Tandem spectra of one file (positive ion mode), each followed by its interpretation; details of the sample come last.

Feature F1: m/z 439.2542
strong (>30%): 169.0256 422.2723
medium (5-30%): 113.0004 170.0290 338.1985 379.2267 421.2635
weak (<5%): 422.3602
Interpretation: Unassigned. Eluted at 3.2 min.

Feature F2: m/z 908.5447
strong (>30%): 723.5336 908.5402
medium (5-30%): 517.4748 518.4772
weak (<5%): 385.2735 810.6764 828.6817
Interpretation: PS 46:12, C52H78NO10P, [M+H]+; phosphatidylserine by its class-specific fragments. Eluted at 5.1 min.
Fragment ions: 908.5402 C52H79NO10P+ precursor; 518.4772 C30H64NO5+

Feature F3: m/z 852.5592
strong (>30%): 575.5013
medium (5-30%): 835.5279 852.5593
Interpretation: Ion C43H83NO13P+, likely [M+NH4]+ of C43H79O13P; structure open. Class: Glycerophospholipids. Eluted at 5.1 min.
Fragment ions: 852.5593 C43H83NO13P+ precursor; 835.5279 C43H80O13P+ (NH3 lost); 575.5013 C37H67O4+

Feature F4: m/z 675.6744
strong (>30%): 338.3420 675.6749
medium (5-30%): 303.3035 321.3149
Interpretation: The ion is C44H87N2O2+. Class: Fatty Acyls. Eluted at 4.5 min.
Fragment ions: 675.6749 C44H87N2O2+ precursor; 338.3420 C22H44NO+; 321.3149 C22H41O+; 303.3035 C22H39+

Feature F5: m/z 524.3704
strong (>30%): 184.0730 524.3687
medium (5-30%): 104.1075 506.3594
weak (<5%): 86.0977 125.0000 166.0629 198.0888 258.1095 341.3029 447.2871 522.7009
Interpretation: Lipid: LPC 18:0 (C26H54NO7P, [M+H]+). Eluted at 2.5 min.
Fragment ions: 524.3687 C26H55NO7P+ precursor; 506.3594 C26H53NO6P+ (H2O lost); 341.3029 C21H41O3+; 198.0888 C6H17NO4P+; 184.0730 C5H15NO4P+; 125.0000 C2H6O4P+; 104.1075 C5H14NO+; 86.0977 C5H12N+

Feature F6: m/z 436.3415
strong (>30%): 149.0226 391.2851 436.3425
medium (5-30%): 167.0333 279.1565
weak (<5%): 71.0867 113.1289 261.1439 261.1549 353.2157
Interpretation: Ion C26H46NO4+, likely [M+NH4]+ of C26H42O4; structure open. Class: Benzene and substituted derivatives. Eluted at 4.2 min.
Fragment ions: 436.3425 C26H46NO4+ precursor; 391.2851 C24H39O4+ (C2H7N lost); 167.0333 C8H7O4+; 149.0226 C8H5O3+

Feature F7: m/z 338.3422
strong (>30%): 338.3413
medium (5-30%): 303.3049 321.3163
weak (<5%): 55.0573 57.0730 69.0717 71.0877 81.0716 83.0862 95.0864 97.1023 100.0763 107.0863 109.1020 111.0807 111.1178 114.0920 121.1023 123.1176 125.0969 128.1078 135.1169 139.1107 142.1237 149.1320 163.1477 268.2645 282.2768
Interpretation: The ion is C22H44NO+. Class: Fatty Acyls. Eluted at 4.4 min.
Fragment ions: 338.3413 C22H44NO+ precursor; 321.3163 C22H41O+ (NH3 lost); 303.3049 C22H39+ (H2O + NH3 lost); 268.2645 C17H34NO+ (C5H10 lost); 163.1477 C12H19+; 149.1320 C11H17+; 142.1237 C8H16NO+; 135.1169 C10H15+; 128.1078 C7H14NO+; 125.0969 C8H13O+; 123.1176 C9H15+; 121.1023 C9H13+; 114.0920 C6H12NO+; 111.1178 C8H15+; 111.0807 C7H11O+; 109.1020 C8H13+; 107.0863 C8H11+; 100.0763 C5H10NO+; 97.1023 C7H13+; 95.0864 C7H11+; 83.0862 C6H11+

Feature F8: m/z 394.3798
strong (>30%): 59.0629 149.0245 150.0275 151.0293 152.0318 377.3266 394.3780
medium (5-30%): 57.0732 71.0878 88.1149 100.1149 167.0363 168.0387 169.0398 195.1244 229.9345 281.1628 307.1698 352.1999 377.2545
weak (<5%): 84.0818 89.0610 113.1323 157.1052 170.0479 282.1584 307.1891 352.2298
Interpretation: No annotation. Eluted at 3.8 min.

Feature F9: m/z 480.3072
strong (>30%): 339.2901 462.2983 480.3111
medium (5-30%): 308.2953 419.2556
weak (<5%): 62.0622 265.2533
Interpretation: Level 3: LPE 18:1 | C23H46NO7P | [M+H]+. Eluted at 1.9 min.
Fragment ions: 480.3111 C23H47NO7P+ precursor; 462.2983 C23H45NO6P+ (H2O lost); 419.2556 C21H40O6P+ (C2H7NO lost); 339.2901 C21H39O3+; 308.2953 C20H38NO+

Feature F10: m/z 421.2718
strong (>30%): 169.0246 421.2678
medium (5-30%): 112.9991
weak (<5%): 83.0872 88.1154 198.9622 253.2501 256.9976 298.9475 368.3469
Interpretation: Unknown. Eluted at 3.3 min.

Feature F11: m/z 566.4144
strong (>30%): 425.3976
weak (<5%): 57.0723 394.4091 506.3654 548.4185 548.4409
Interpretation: Lipid: LPE 24:0 (C29H60NO7P, [M+H]+). Branching and the place of the chain on the backbone are not determined. Eluted at 5.1 min.
Fragment ions: 425.3976 C27H53O3+

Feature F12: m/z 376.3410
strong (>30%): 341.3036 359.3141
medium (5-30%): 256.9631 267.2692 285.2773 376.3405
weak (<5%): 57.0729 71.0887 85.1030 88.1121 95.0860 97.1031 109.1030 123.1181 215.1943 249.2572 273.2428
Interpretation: Ion C21H46NO4+, likely [M+NH4]+ of C21H42O4; structure open. Class: Glycerolipids. Eluted at 3.7 min.
Fragment ions: 376.3405 C21H46NO4+ precursor; 359.3141 C21H43O4+ (NH3 lost); 341.3036 C21H41O3+ (H2O + NH3 lost); 285.2773 C18H37O2+ (C3H9NO2 lost); 267.2692 C18H35O+

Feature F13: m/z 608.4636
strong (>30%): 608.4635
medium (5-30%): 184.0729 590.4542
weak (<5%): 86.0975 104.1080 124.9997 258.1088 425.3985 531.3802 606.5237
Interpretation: [M+H]+ of LPC 24:0, C32H66NO7P (rule-based lipid annotation). Eluted at 5.2 min.
Fragment ions: 608.4635 C32H67NO7P+ precursor; 590.4542 C32H65NO6P+ (H2O lost); 531.3802 C29H56O6P+ (C3H11NO lost); 425.3985 C27H53O3+; 258.1088 C8H21NO6P+; 184.0729 C5H15NO4P+; 124.9997 C2H6O4P+; 104.1080 C5H14NO+

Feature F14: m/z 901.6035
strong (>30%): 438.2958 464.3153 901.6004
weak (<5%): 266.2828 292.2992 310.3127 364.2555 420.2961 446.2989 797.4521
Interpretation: Unassigned. Eluted at 2.1 min.

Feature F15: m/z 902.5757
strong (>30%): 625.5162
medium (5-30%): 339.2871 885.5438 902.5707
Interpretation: Ion C47H85NO13P+, likely [M+NH4]+ of C47H81O13P; structure open. Class: Glycerophospholipids. Eluted at 5.2 min.
Fragment ions: 902.5707 C47H85NO13P+ precursor; 885.5438 C47H82O13P+ (NH3 lost)

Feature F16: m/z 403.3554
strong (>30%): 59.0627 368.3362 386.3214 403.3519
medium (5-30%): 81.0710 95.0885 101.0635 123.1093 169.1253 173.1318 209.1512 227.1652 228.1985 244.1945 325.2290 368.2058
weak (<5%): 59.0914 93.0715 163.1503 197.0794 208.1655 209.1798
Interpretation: No annotation. Eluted at 3.1 min.

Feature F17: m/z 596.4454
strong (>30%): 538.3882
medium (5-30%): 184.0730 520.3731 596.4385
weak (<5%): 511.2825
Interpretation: Unassigned. Eluted at 2.9 min.

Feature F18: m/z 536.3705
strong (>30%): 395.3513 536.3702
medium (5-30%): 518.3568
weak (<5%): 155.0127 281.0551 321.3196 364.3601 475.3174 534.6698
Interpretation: Lipid: LPE 22:1 (C27H54NO7P, [M+H]+). Eluted at 3.5 min.
Fragment ions: 536.3702 C27H55NO7P+ precursor; 475.3174 C25H48O6P+ (C2H7NO lost); 395.3513 C25H47O3+; 364.3601 C24H46NO+

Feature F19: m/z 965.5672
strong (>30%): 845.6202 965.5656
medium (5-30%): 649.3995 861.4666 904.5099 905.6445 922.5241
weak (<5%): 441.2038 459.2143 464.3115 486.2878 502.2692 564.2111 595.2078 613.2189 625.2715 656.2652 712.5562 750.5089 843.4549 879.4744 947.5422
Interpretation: No annotation. Eluted at 2.2 min.

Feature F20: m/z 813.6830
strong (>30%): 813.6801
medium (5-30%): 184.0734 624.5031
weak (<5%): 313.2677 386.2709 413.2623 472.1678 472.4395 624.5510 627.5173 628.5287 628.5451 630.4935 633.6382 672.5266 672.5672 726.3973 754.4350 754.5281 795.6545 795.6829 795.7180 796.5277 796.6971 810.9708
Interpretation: sphingomyelin; SM 42:2;O2; C47H93N2O6P; [M+H]+. Sum composition; the individual chains are not resolved. Eluted at 5.1 min.
Fragment ions: 813.6801 C47H94N2O6P+ precursor; 672.5672 C39H79NO5P+; 633.6382 C46H81+; 628.5451 C37H75NO4P+; 624.5031 C36H69N2O4P+•; 184.0734 C5H15NO4P+

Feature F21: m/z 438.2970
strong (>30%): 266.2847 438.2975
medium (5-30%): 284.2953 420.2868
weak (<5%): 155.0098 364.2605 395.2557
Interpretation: Lipid LPE O-16:1 (C21H44NO6P, [M+H]+), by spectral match. Double-bond position and branching are not determined. Compound class: ether lysophosphatidylethanolamine. Eluted at 1.9 min.
Fragment ions: 438.2975 C21H45NO6P+ precursor; 420.2868 C21H43NO5P+ (H2O lost); 364.2605 C18H39NO4P+ (C3H6O2 lost); 284.2953 C18H38NO+; 266.2847 C18H36N+; 155.0098 C3H8O5P+

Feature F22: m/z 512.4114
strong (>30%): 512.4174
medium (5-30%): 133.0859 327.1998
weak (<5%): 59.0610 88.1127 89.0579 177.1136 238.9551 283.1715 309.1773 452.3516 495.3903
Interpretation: Ion C26H58NO8+, likely [M+NH4]+ of C26H54O8; structure open. Class: Organooxygen compounds. Eluted at 4.4 min.
Structure candidates for C26H54O8 [M+NH4]+, most likely first: Dodecylheptaglycol, CCCCCCCCCCCCOCCOCCOCCOCCOCCOCCOCCO (14%); CCCCCCCCCCC(C)OCCOCCOCCOCCOCCOCCOCCO (in silico) (7%); CCCCCCCC(CCCC)OCCOCCOCCOCCOCCOCCOCCO (6%); other (73%)
Fragment ions: 512.4174 C26H58NO8+ precursor; 495.3903 C26H55O8+ (NH3 lost); 327.1998 C14H31O8+; 177.1136 C8H17O4+; 133.0859 C6H13O3+

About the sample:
Species: Mus musculus
Study design: Lipidomics of plasma, kidney, sciatic nerve and retina from control (db/m) and diabetic (db/db) mice. The study compares diabetic with control animals within each tissue to look at microvascular complications.
Health: control
Enos background: +/+
Material: sciatic nerve
Genotype: db/m
Dataset: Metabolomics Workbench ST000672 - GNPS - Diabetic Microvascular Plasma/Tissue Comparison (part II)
